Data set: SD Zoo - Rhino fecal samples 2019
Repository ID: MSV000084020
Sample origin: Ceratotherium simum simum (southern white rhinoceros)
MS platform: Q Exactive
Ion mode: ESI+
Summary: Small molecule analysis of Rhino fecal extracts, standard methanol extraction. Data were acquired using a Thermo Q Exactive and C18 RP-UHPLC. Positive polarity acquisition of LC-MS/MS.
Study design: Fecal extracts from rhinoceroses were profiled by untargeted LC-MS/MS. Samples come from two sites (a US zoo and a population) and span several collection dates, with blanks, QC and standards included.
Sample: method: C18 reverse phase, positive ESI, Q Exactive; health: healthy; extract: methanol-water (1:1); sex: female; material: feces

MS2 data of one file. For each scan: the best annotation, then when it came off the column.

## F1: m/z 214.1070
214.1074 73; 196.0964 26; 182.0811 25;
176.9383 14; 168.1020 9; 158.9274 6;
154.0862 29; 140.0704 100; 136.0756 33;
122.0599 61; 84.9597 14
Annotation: Likely formula C10H15NO4 ([M+H]+, ion C10H16NO4+). Estimated probability 0.81. Observed at 0.98 min.
Peak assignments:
- m/z 122.0599 C7H8NO+ (C3H8O3 lost)
- m/z 136.0756 C8H10NO+ (C2H6O3 lost)
- m/z 140.0704 C7H10NO2+ (C3H6O2 lost)
- m/z 154.0862 C8H12NO2+ (C2H4O2 lost)
- m/z 168.1020 C9H14NO2+ (CH2O2 lost)
- m/z 182.0811 C9H12NO3+ (CH4O lost)
- m/z 196.0964 C10H14NO3+ (H2O lost)
- m/z 214.1074 precursor

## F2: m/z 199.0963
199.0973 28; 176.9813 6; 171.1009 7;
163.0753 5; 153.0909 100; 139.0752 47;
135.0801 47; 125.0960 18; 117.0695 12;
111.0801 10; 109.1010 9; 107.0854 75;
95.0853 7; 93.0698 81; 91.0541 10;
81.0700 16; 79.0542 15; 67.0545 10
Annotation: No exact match. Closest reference: Hydroxyphenyllactic acid, O=C(O)C(O)Cc1ccc(O)cc1 ([M+H]+ 183.0652), shifted by +16.0313 (+CH4). Formula C10H14O4, [M+H]+. The formula is firmer than the structure. Observed at 2.43 min.
Peak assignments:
- m/z 67.0545 C5H7+ (C5H8O4 lost)
- m/z 79.0542 C6H7+ (C4H8O4 lost)
- m/z 81.0700 C6H9+ (C4H6O4 lost)
- m/z 91.0541 C7H7+ (C3H8O4 lost)
- m/z 93.0698 C7H9+ (C3H6O4 lost)
- m/z 95.0853 C7H11+ (C3H4O4 lost)
- m/z 107.0854 C8H11+ (C2H4O4 lost)
- m/z 109.1010 C8H13+ (C2H2O4 lost)
- m/z 111.0801 C7H11O+ (C3H4O3 lost)
- m/z 125.0960 C8H13O+ (C2H2O3 lost)
- m/z 135.0801 C9H11O+ (CH2O2 + H2O lost)
- m/z 139.0752 C8H11O2+ (C2H4O2 lost)
- m/z 153.0909 C9H13O2+ (CH2O2 lost)
- m/z 163.0753 C10H11O2+ (2 H2O lost)
- m/z 199.0973 precursor

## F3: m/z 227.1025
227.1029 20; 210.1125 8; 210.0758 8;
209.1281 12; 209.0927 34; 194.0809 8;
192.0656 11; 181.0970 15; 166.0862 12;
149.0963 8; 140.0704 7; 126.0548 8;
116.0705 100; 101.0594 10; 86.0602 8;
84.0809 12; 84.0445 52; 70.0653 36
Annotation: Likely formula C10H14N2O4 ([M+H]+, ion C10H15N2O4+). Class: Carboxylic acids and derivatives. Estimated probability 0.91. Observed at 0.56 min.
Peak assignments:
- m/z 70.0653 C4H8N+ (C6H7NO4 lost)
- m/z 84.0445 C4H6NO+ (C6H9NO3 lost)
- m/z 84.0809 C5H10N+ (C5H5NO4 lost)
- m/z 86.0602 C4H8NO+ (C6H7NO3 lost)
- m/z 101.0594 C5H9O2+ (C5H6N2O2 lost)
- m/z 116.0705 C5H10NO2+ (C5H5NO2 lost)
- m/z 126.0548 C6H8NO2+ (C4H7NO2 lost)
- m/z 140.0704 C7H10NO2+ (C3H5NO2 lost)
- m/z 166.0862 C9H12NO2+ (CH3NO2 lost)
- m/z 181.0970 C9H13N2O2+ (CH2O2 lost)
- m/z 192.0656 C10H10NO3+ (H2O + NH3 lost)
- m/z 209.0927 C10H13N2O3+ (H2O lost)
- m/z 210.0758 C10H12NO4+ (NH3 lost)
- m/z 227.1029 precursor

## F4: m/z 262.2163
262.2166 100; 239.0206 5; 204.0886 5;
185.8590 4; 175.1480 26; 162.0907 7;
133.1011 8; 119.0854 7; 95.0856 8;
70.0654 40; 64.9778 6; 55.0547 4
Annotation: Ion formula probably C17H28NO+. Estimated probability 0.85. Observed at 2.55 min.
Peak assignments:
- m/z 55.0547 C4H7+
- m/z 70.0654 C4H8N+ (C13H20O lost)
- m/z 95.0856 C7H11+ (C10H17NO lost)
- m/z 119.0854 C9H11+ (C8H17NO lost)
- m/z 133.1011 C10H13+ (C7H15NO lost)
- m/z 162.0907 C10H12NO+ (C7H16 lost)
- m/z 175.1480 C13H19+ (C4H9NO lost)
- m/z 262.2166 precursor

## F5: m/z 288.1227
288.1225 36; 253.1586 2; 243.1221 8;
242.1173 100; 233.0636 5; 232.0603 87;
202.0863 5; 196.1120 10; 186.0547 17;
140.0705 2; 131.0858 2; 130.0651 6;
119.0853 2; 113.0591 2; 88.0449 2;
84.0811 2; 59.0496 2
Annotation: Likely formula C16H17NO4 ([M+H]+, ion C16H18NO4+). Estimated probability 0.96. Observed at 2.89 min.
Peak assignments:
- m/z 130.0651 C9H8N+ (C7H10O4 lost)
- m/z 186.0547 C11H8NO2+ (C5H10O2 lost)
- m/z 196.1120 C14H14N+ (C2H4O4 lost)
- m/z 202.0863 C12H12NO2+ (C4H6O2 lost)
- m/z 232.0603 C12H10NO4+ (C4H8 lost)
- m/z 242.1173 C15H16NO2+ (CH2O2 lost)
- m/z 288.1225 precursor

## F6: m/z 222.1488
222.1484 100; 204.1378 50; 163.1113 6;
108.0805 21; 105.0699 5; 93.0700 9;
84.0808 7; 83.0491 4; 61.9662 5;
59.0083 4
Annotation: Composition C13H20NO2+; not identified further. Estimated probability 0.98. Observed at 2.48 min.
Peak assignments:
- m/z 83.0491 C5H7O+ (C8H13NO lost)
- m/z 84.0808 C5H10N+ (C8H10O2 lost)
- m/z 93.0700 C7H9+ (C6H11NO2 lost)
- m/z 105.0699 C8H9+ (C5H11NO2 lost)
- m/z 108.0805 C7H10N+ (C6H10O2 lost)
- m/z 163.1113 C11H15O+ (C2H5NO lost)
- m/z 204.1378 C13H18NO+ (H2O lost)
- m/z 222.1484 precursor

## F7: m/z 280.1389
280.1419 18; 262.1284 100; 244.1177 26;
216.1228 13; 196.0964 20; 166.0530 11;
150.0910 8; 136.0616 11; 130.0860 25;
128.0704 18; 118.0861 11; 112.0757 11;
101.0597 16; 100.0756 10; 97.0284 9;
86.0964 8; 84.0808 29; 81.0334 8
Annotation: Likely formula C11H21NO7 ([M+H]+, ion C11H22NO7+). Class: Carboxylic acids and derivatives. Estimated probability 0.96. Observed at 0.36 min.
Peak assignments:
- m/z 81.0334 C5H5O+ (C6H17NO6 lost)
- m/z 84.0808 C5H10N+ (C6H12O7 lost)
- m/z 86.0964 C5H12N+ (C6H10O7 lost)
- m/z 97.0284 C5H5O2+ (C6H17NO5 lost)
- m/z 100.0756 C5H10NO+ (C6H12O6 lost)
- m/z 101.0597 C5H9O2+ (C6H13NO5 lost)
- m/z 112.0757 C6H10NO+ (C5H12O6 lost)
- m/z 118.0861 C5H12NO2+ (C6H10O5 lost)
- m/z 128.0704 C6H10NO2+ (C5H12O5 lost)
- m/z 130.0860 C6H12NO2+ (C5H10O5 lost)
- m/z 150.0910 C9H12NO+ (C2H10O6 lost)
- m/z 196.0964 C10H14NO3+ (CH8O4 lost)
- m/z 216.1228 C10H18NO4+ (CH2O2 + H2O lost)
- m/z 244.1177 C11H18NO5+ (2 H2O lost)
- m/z 262.1284 C11H20NO6+ (H2O lost)
- m/z 280.1419 precursor
Chance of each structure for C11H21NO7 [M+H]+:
- CC(C)C(NCC(=O)C(O)C(O)C(O)CO)C(=O)O (0.14)
- N-(1-Deoxy-1-fructosyl)valine, CC(C)C(NCC1(O)OC(CO)C(O)C1O)C(=O)O (0.11)
- N-(1-deoxy-fructopyranos-1-yl)-valine betaine, CC(C)C(NCC1(O)OCC(O)C(O)C1O)C(=O)O (0.09)
- none of these (0.66)

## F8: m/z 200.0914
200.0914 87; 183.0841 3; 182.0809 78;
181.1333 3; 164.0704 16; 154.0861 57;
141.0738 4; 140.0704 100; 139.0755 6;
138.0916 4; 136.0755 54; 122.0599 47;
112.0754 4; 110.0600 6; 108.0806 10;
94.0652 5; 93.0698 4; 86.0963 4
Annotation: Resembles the [M+H]+ spectrum of Hydroxyphenyllactic acid (O=C(O)C(O)Cc1ccc(O)cc1, m/z 183.0652); the precursor differs by +H3N. Ion formula C9H14NO4+. The formula is firmer than the structure. Observed at 0.49 min.
Peak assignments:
- m/z 93.0698 C7H9+ (C2H5NO4 lost)
- m/z 108.0806 C7H10N+ (C2H4O4 lost)
- m/z 112.0754 C6H10NO+ (C3H4O3 lost)
- m/z 122.0599 C7H8NO+ (C2H6O3 lost)
- m/z 136.0755 C8H10NO+ (CH2O2 + H2O lost)
- m/z 140.0704 C7H10NO2+ (C2H4O2 lost)
- m/z 154.0861 C8H12NO2+ (CH2O2 lost)
- m/z 164.0704 C9H10NO2+ (2 H2O lost)
- m/z 182.0809 C9H12NO3+ (H2O lost)
- m/z 200.0914 precursor

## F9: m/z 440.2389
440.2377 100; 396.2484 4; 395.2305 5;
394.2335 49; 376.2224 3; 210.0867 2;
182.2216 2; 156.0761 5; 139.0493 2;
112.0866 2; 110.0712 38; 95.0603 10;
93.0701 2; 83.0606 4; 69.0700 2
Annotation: Likely formula C21H33N3O7 ([M+H]+, ion C21H34N3O7+). Estimated probability 0.85. Observed at 3.08 min.
Peak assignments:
- m/z 83.0606 C4H7N2+
- m/z 95.0603 C5H7N2+
- m/z 110.0712 C5H8N3+
- m/z 112.0866 C5H10N3+
- m/z 156.0761 C6H10N3O2+
- m/z 210.0867 C9H12N3O3+
- m/z 376.2224 C20H30N3O4+ (CH2O2 + H2O lost)
- m/z 394.2335 C20H32N3O5+ (CH2O2 lost)
- m/z 396.2484 C20H34N3O5+ (CO2 lost)
- m/z 440.2377 precursor

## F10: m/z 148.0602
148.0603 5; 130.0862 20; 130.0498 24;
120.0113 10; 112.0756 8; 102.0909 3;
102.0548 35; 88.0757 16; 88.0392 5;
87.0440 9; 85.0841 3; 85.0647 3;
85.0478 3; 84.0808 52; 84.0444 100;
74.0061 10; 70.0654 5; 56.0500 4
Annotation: Composition C5H10NO4+; not identified further. Class: Carboxylic acids and derivatives. Estimated probability 1.00. Observed at 0.27 min.
Peak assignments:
- m/z 56.0500 C3H6N+ (C2H4O4 lost)
- m/z 70.0654 C4H8N+ (CH2O4 lost)
- m/z 84.0444 C4H6NO+ (CH2O2 + H2O lost)
- m/z 87.0440 C4H7O2+ (CH3NO2 lost)
- m/z 88.0392 C3H6NO2+ (C2H4O2 lost)
- m/z 102.0548 C4H8NO2+ (CH2O2 lost)
- m/z 130.0498 C5H8NO3+ (H2O lost)
- m/z 148.0603 precursor

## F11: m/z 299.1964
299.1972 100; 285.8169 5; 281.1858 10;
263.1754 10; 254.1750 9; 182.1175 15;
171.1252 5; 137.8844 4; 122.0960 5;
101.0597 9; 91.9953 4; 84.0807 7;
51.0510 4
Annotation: Ion formula probably C15H27N2O4+. Estimated probability 0.55. Observed at 2.51 min.
Peak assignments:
- m/z 84.0807 C5H10N+
- m/z 101.0597 C5H9O2+ (C10H18N2O2 lost)
- m/z 122.0960 C8H12N+ (C7H15NO4 lost)
- m/z 182.1175 C10H16NO2+ (C5H11NO2 lost)
- m/z 254.1750 C14H24NO3+ (CH3NO lost)
- m/z 263.1754 C15H23N2O2+ (2 H2O lost)
- m/z 281.1858 C15H25N2O3+ (H2O lost)
- m/z 299.1972 precursor

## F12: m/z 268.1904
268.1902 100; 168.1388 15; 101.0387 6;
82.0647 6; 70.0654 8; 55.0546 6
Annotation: Likely formula C15H25NO3 ([M+H]+, ion C15H26NO3+). Estimated probability 0.93. Observed at 0.78 min.
Peak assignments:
- m/z 55.0546 C4H7+
- m/z 70.0654 C4H8N+ (C11H18O3 lost)
- m/z 82.0647 C5H8N+ (C10H18O3 lost)
- m/z 101.0387 C8H5+ (C7H21NO3 lost)
- m/z 168.1388 C10H18NO+ (C5H8O2 lost)
- m/z 268.1902 precursor

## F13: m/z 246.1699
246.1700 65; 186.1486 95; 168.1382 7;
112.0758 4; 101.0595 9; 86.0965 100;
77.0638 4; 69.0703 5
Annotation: Composition C12H24NO4+; not identified further. Class: Carboxylic acids and derivatives. Estimated probability 1.00. Observed at 1.57 min.
Peak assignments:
- m/z 69.0703 C5H9+ (C7H15NO4 lost)
- m/z 86.0965 C5H12N+ (C7H12O4 lost)
- m/z 101.0595 C5H9O2+ (C7H15NO2 lost)
- m/z 168.1382 C10H18NO+ (C2H6O3 lost)
- m/z 186.1486 C10H20NO2+ (C2H4O2 lost)
- m/z 246.1700 precursor

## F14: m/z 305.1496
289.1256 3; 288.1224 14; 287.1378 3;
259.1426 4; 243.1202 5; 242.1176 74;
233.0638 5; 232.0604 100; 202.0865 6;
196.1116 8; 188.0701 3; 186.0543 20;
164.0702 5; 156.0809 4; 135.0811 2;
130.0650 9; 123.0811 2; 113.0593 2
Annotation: Composition C16H21N2O4+; not identified further. Estimated probability 0.99. Observed at 2.89 min.
Peak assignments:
- m/z 130.0650 C9H8N+ (C7H13NO4 lost)
- m/z 164.0702 C9H10NO2+ (C7H11NO2 lost)
- m/z 186.0543 C11H8NO2+ (C5H13NO2 lost)
- m/z 196.1116 C14H14N+ (C2H7NO4 lost)
- m/z 202.0865 C12H12NO2+ (C4H9NO2 lost)
- m/z 232.0604 C12H10NO4+ (C4H11N lost)
- m/z 242.1176 C15H16NO2+ (CH5NO2 lost)
- m/z 288.1224 C16H18NO4+ (NH3 lost)

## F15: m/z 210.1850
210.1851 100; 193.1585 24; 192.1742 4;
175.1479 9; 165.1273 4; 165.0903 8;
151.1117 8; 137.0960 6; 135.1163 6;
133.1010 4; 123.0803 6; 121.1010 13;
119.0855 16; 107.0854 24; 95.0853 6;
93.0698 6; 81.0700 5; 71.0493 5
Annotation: Composition C13H24NO+; not identified further. Estimated probability 0.99. Observed at 3.06 min.
Peak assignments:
- m/z 71.0493 C4H7O+ (C9H17N lost)
- m/z 81.0700 C6H9+ (C7H15NO lost)
- m/z 93.0698 C7H9+ (C6H15NO lost)
- m/z 95.0853 C7H11+ (C6H13NO lost)
- m/z 107.0854 C8H11+ (C5H13NO lost)
- m/z 121.1010 C9H13+ (C4H11NO lost)
- m/z 123.0803 C8H11O+ (C5H13N lost)
- m/z 133.1010 C10H13+ (C3H11NO lost)
- m/z 135.1163 C10H15+ (C3H9NO lost)
- m/z 137.0960 C9H13O+ (C4H11N lost)
- m/z 151.1117 C10H15O+ (C3H9N lost)
- m/z 165.1273 C11H17O+ (C2H7N lost)
- m/z 175.1479 C13H19+ (H2O + NH3 lost)
- m/z 192.1742 C13H22N+ (H2O lost)
- m/z 193.1585 C13H21O+ (NH3 lost)
- m/z 210.1851 precursor

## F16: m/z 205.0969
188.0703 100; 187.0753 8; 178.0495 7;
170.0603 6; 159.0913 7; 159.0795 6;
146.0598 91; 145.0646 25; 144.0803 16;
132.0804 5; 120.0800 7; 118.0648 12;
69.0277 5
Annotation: Putatively Tryptophan (C11H12N2O2, [M+H]+): O=C(O)C(N)Cc1c[nH]c2ccccc12 Ambiguous: O=C(O)CNCc1c[nH]c2ccccc12 fits too. Observed at 0.80 min.
Peak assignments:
- m/z 118.0648 C8H8N+ (C3H5NO2 lost)
- m/z 132.0804 C9H10N+ (C2H3NO2 lost)
- m/z 144.0803 C10H10N+ (CH3NO2 lost)
- m/z 146.0598 C9H8NO+ (C2H5NO lost)
- m/z 159.0913 C10H11N2+ (CH2O2 lost)
- m/z 170.0603 C11H8NO+ (H2O + NH3 lost)
- m/z 188.0703 C11H10NO2+ (NH3 lost)

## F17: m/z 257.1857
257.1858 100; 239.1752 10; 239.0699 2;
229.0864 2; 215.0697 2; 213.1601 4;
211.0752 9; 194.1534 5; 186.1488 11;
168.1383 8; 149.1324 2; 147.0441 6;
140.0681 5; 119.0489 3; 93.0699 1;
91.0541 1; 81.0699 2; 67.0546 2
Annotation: Composition C13H25N2O3+; not identified further. Estimated probability 0.91. Observed at 2.98 min.
Peak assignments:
- m/z 67.0546 C5H7+ (C8H18N2O3 lost)
- m/z 81.0699 C6H9+ (C7H16N2O3 lost)
- m/z 91.0541 C7H7+ (C6H18N2O3 lost)
- m/z 93.0699 C7H9+ (C6H16N2O3 lost)
- m/z 119.0489 C8H7O+ (C5H18N2O2 lost)
- m/z 149.1324 C11H17+ (C2H8N2O3 lost)
- m/z 168.1383 C10H18NO+ (C3H7NO2 lost)
- m/z 186.1488 C10H20NO2+ (C3H5NO lost)
- m/z 194.1534 C12H20NO+ (CH5NO2 lost)
- m/z 213.1601 C11H21N2O2+ (C2H4O lost)
- m/z 239.1752 C13H23N2O2+ (H2O lost)
- m/z 257.1858 precursor

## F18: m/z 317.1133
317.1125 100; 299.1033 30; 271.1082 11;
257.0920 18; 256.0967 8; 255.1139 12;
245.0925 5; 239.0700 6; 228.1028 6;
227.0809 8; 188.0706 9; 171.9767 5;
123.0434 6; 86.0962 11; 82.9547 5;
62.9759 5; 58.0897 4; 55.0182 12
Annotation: Ion formula probably C16H17N2O5+. Estimated probability 0.74. Observed at 2.66 min.
Peak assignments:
- m/z 55.0182 C3H3O+
- m/z 123.0434 C7H7O2+ (C9H10N2O3 lost)
- m/z 188.0706 C11H10NO2+ (C5H7NO3 lost)
- m/z 227.0809 C13H11N2O2+ (C3H6O3 lost)
- m/z 239.0700 C15H11O3+ (CH6N2O2 lost)
- m/z 245.0925 C13H13N2O3+ (C3H4O2 lost)
- m/z 256.0967 C15H14NO3+ (CH3NO2 lost)
- m/z 257.0920 C14H13N2O3+ (C2H4O2 lost)
- m/z 271.1082 C15H15N2O3+ (CH2O2 lost)
- m/z 299.1033 C16H15N2O4+ (H2O lost)
- m/z 317.1125 precursor

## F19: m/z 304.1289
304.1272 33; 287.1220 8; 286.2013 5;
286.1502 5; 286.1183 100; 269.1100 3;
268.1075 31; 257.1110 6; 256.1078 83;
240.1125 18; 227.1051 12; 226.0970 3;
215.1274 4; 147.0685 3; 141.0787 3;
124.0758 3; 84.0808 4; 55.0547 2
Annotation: Ion formula probably C15H18N3O4+. Estimated probability 0.84. Observed at 2.72 min.
Peak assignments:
- m/z 227.1051 C13H13N3O+•
- m/z 240.1125 C14H14N3O+ (CH2O2 + H2O lost)
- m/z 256.1078 C14H14N3O2+ (CH4O2 lost)
- m/z 268.1075 C15H14N3O2+ (2 H2O lost)
- m/z 286.1183 C15H16N3O3+ (H2O lost)
- m/z 304.1272 precursor

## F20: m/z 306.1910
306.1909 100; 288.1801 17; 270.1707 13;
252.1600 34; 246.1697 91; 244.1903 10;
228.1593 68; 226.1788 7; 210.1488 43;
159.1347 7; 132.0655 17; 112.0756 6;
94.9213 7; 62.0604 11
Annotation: Likely formula C14H27NO6 ([M+H]+, ion C14H28NO6+). Estimated probability 0.98. Observed at 2.18 min.
Peak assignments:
- m/z 62.0604 C2H8NO+
- m/z 112.0756 C6H10NO+ (C8H18O5 lost)
- m/z 132.0655 C5H10NO3+ (C9H18O3 lost)
- m/z 210.1488 C12H20NO2+ (C2H8O4 lost)
- m/z 228.1593 C12H22NO3+ (C2H6O3 lost)
- m/z 244.1903 C13H26NO3+ (CH2O3 lost)
- m/z 246.1697 C12H24NO4+ (C2H4O2 lost)
- m/z 252.1600 C14H22NO3+ (3 H2O lost)
- m/z 270.1707 C14H24NO4+ (2 H2O lost)
- m/z 288.1801 C14H26NO5+ (H2O lost)
- m/z 306.1909 precursor

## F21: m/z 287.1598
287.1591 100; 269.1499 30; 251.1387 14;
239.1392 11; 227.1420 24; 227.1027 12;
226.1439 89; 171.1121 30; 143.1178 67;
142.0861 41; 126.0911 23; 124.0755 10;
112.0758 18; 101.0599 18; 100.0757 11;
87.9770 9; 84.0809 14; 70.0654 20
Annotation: Likely formula C13H22N2O5 ([M+H]+, ion C13H23N2O5+). Estimated probability 0.82. Observed at 0.46 min.
Peak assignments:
- m/z 70.0654 C4H8N+
- m/z 84.0809 C5H10N+
- m/z 100.0757 C5H10NO+ (C8H13NO4 lost)
- m/z 101.0599 C5H9O2+ (C8H14N2O3 lost)
- m/z 112.0758 C6H10NO+ (C7H13NO4 lost)
- m/z 124.0755 C7H10NO+ (C6H13NO4 lost)
- m/z 126.0911 C7H12NO+ (C6H11NO4 lost)
- m/z 142.0861 C7H12NO2+ (C6H11NO3 lost)
- m/z 143.1178 C7H15N2O+ (C6H8O4 lost)
- m/z 171.1121 C8H15N2O2+ (C5H8O3 lost)
- m/z 226.1439 C12H20NO3+ (CH3NO2 lost)
- m/z 227.1027 C10H15N2O4+ (C3H8O lost)
- m/z 239.1392 C12H19N2O3+ (CH4O2 lost)
- m/z 251.1387 C13H19N2O3+ (2 H2O lost)
- m/z 269.1499 C13H21N2O4+ (H2O lost)
- m/z 287.1591 precursor

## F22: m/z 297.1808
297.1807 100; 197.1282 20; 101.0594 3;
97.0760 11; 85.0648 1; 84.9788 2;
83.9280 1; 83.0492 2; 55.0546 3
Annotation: Ion formula probably C15H25N2O4+. Estimated probability 0.81. Observed at 1.92 min.
Peak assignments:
- m/z 55.0546 C4H7+
- m/z 83.0492 C5H7O+
- m/z 85.0648 C5H9O+
- m/z 97.0760 C5H9N2+
- m/z 101.0594 C5H9O2+ (C10H16N2O2 lost)
- m/z 197.1282 C10H17N2O2+ (C5H8O2 lost)
- m/z 297.1807 precursor

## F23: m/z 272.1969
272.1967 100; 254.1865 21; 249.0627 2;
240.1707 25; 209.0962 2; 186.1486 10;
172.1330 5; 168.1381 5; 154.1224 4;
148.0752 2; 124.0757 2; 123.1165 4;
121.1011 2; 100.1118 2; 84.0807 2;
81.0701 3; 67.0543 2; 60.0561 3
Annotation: Ion C13H26N3O3+; neutral C13H25N3O3, RDBE 3; structure open. Observed at 3.18 min.
Peak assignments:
- m/z 67.0543 C5H7+
- m/z 81.0701 C6H9+ (C7H17N3O3 lost)
- m/z 84.0807 C5H10N+ (C8H16N2O3 lost)
- m/z 100.1118 C6H14N+ (C7H12N2O3 lost)
- m/z 121.1011 C9H13+ (C4H13N3O3 lost)
- m/z 123.1165 C9H15+ (C4H11N3O3 lost)
- m/z 124.0757 C7H10NO+ (C6H16N2O2 lost)
- m/z 148.0752 C9H10NO+ (C4H16N2O2 lost)
- m/z 154.1224 C9H16NO+ (C4H10N2O2 lost)
- m/z 168.1381 C10H18NO+ (C3H8N2O2 lost)
- m/z 172.1330 C9H18NO2+ (C4H8N2O lost)
- m/z 186.1486 C10H20NO2+ (C3H6N2O lost)
- m/z 240.1707 C12H22N3O2+ (CH4O lost)
- m/z 254.1865 C13H24N3O2+ (H2O lost)
- m/z 272.1967 precursor

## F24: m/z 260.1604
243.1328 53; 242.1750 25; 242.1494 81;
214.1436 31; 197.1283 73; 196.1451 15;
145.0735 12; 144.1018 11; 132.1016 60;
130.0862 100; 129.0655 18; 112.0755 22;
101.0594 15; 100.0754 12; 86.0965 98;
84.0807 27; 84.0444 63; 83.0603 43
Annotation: Likely formula C11H21N3O4 ([M+H]+, ion C11H22N3O4+). Estimated probability 0.96. Observed at 0.56 min.
Peak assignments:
- m/z 83.0603 C4H7N2+ (C7H15NO4 lost)
- m/z 84.0444 C4H6NO+ (C7H16N2O3 lost)
- m/z 84.0807 C5H10N+ (C6H12N2O4 lost)
- m/z 86.0965 C5H12N+ (C6H10N2O4 lost)
- m/z 100.0754 C5H10NO+ (C6H12N2O3 lost)
- m/z 101.0594 C5H9O2+ (C6H13N3O2 lost)
- m/z 112.0755 C6H10NO+ (C5H12N2O3 lost)
- m/z 129.0655 C5H9N2O2+ (C6H13NO2 lost)
- m/z 130.0862 C6H12NO2+ (C5H10N2O2 lost)
- m/z 132.1016 C6H14NO2+ (C5H8N2O2 lost)
- m/z 144.1018 C7H14NO2+ (C4H8N2O2 lost)
- m/z 196.1451 C10H18N3O+ (CH2O2 + H2O lost)
- m/z 197.1283 C10H17N2O2+ (CH5NO2 lost)
- m/z 242.1494 C11H20N3O3+ (H2O lost)

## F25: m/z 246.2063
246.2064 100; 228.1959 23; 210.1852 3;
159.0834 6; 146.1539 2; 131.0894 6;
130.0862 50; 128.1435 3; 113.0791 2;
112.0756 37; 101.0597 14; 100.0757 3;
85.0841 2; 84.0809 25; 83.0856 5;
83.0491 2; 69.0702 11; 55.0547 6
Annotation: Likely formula C13H27NO3 ([M+H]+, ion C13H28NO3+). Estimated probability 0.99. Observed at 2.84 min.
Peak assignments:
- m/z 55.0547 C4H7+ (C9H21NO3 lost)
- m/z 69.0702 C5H9+ (C8H19NO3 lost)
- m/z 83.0491 C5H7O+ (C8H21NO2 lost)
- m/z 83.0856 C6H11+ (C7H17NO3 lost)
- m/z 84.0809 C5H10N+ (C8H18O3 lost)
- m/z 100.0757 C5H10NO+ (C8H18O2 lost)
- m/z 101.0597 C5H9O2+ (C8H19NO lost)
- m/z 112.0756 C6H10NO+ (C7H18O2 lost)
- m/z 128.1435 C8H18N+ (C5H10O3 lost)
- m/z 130.0862 C6H12NO2+ (C7H16O lost)
- m/z 146.1539 C8H20NO+ (C5H8O2 lost)
- m/z 210.1852 C13H24NO+ (2 H2O lost)
- m/z 228.1959 C13H26NO2+ (H2O lost)
- m/z 246.2064 precursor

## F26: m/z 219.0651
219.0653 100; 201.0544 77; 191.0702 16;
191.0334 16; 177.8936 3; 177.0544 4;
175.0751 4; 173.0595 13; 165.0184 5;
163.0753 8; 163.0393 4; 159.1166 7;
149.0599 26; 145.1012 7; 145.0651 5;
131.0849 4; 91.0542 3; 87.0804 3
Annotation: Likely formula C12H10O4 ([M+H]+, ion C12H11O4+). Estimated probability 0.72. Observed at 2.73 min.
Peak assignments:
- m/z 91.0542 C7H7+ (C5H4O4 lost)
- m/z 131.0849 C10H11+ (C2O4 lost)
- m/z 145.0651 C10H9O+ (C2H2O3 lost)
- m/z 149.0599 C9H9O2+ (C3H2O2 lost)
- m/z 163.0393 C9H7O3+ (C3H4O lost)
- m/z 163.0753 C10H11O2+ (C2O2 lost)
- m/z 165.0184 C8H5O4+ (C4H6 lost)
- m/z 173.0595 C11H9O2+ (CH2O2 lost)
- m/z 175.0751 C11H11O2+ (CO2 lost)
- m/z 177.0544 C10H9O3+ (C2H2O lost)
- m/z 191.0334 C10H7O4+ (C2H4 lost)
- m/z 191.0702 C11H11O3+ (CO lost)
- m/z 201.0544 C12H9O3+ (H2O lost)
- m/z 219.0653 precursor
